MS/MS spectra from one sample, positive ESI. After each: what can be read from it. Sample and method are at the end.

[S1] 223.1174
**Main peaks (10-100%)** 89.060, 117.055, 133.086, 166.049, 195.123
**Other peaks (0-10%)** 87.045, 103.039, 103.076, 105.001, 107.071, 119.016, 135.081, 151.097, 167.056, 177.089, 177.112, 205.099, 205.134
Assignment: Ion formula C9H19O6+; adduct and structure open. RT = 2.7 min.
Peaks: 87.045: C4H7O2+ (loss of C5H12O4) | 89.060: C4H9O2+ (loss of C5H10O4) | 107.071: C4H11O3+ (loss of C5H8O3) | 117.055: C5H9O3+ (loss of C4H10O3) | 133.086: C6H13O3+ (loss of C3H6O3) | 151.097: C6H15O4+ (loss of C3H4O2) | 195.123: C8H19O5+ (loss of CO)

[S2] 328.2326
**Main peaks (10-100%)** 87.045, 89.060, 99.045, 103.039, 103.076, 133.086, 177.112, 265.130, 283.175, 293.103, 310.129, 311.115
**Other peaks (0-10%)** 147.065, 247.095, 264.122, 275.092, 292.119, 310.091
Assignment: Ion C14H34NO7+, likely [M+NH4]+ of C14H30O7; structure open. Class: Organooxygen compounds. RT = 2.7 min.
Peaks: 87.045: C4H7O2+ | 89.060: C4H9O2+ | 99.045: C5H7O2+ | 103.039: C4H7O3+ | 103.076: C5H11O2+ | 133.086: C6H13O3+ (loss of C8H21NO4) | 147.065: C6H11O4+ (loss of C8H23NO3) | 177.112: C8H17O4+ (loss of C6H17NO3) | 283.175: C12H27O7+ (loss of C2H7N)

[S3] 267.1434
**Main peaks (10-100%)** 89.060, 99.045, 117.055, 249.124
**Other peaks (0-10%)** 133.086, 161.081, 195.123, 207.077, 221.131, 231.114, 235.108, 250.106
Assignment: Ion C11H23O7+, likely [M+H]+ of C11H22O7; structure open. RT = 2.7 min.
Peaks: 89.060: C4H9O2+ (loss of C7H14O5) | 99.045: C5H7O2+ (loss of C6H16O5) | 117.055: C5H9O3+ (loss of C6H14O4) | 133.086: C6H13O3+ (loss of C5H10O4) | 161.081: C7H13O4+ (loss of C4H10O3) | 195.123: C8H19O5+ (loss of C3H4O2)

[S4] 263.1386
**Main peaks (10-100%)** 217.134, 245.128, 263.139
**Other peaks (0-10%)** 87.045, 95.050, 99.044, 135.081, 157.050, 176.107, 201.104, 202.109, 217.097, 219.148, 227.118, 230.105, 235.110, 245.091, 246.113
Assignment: Ion formula C14H19N2O3+; adduct and structure open. RT = 2.7 min.
Peaks: 87.045: C4H7O2+ (loss of C10H12N2O) | 99.044: C5H7O2+ (loss of C9H12N2O) | 176.107: C11H14NO+ (loss of C3H5NO2) | 217.097: C12H13N2O2+ (loss of C2H6O) | 217.134: C13H17N2O+ (loss of CH2O2) | 245.128: C14H17N2O2+ (loss of H2O) | 263.139: precursor

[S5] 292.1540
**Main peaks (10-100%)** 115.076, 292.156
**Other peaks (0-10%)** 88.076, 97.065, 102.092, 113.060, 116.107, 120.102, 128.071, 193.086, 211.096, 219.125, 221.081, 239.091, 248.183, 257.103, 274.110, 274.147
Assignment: Ion formula C16H22NO4+; adduct and structure open. RT = 2.7 min.
Peaks: 88.076: C4H10NO+ | 97.065: C6H9O+ (loss of C10H13NO3) | 102.092: C5H12NO+ (loss of C11H10O3) | 113.060: C6H9O2+ (loss of C10H13NO2) | 115.076: C6H11O2+ (loss of C10H11NO2) | 116.107: C6H14NO+ (loss of C10H8O3) | 120.102: C5H14NO2+ (loss of C11H8O2) | 128.071: C6H10NO2+ (loss of C10H12O2) | 193.086: C11H13O3+ (loss of C5H9NO) | 211.096: C11H15O4+ (loss of C5H7N) | 219.125: C13H17NO2+• | 221.081: C12H13O4+ (loss of C4H9N) | 292.156: precursor
Candidates for C16H21NO4 [M+H]+, with the chance of each: Befunolol, CC(=O)c1cc2cccc(OCC(O)CNC(C)C)c2o1 (0.44) | something else (0.56)

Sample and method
Source given for the study: environmental samples
Instrument: Q Exactive
Preparation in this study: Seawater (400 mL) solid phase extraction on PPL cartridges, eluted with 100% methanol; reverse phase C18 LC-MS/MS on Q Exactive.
Sample metadata: method: C18 reverse phase, Q Exactive; extract: solid phase extraction (PPL), methanol elution; depth (m): 11; material: seawater dissolved organic matter; setting: nearshore
Project: DOM samples from Aruba 2019
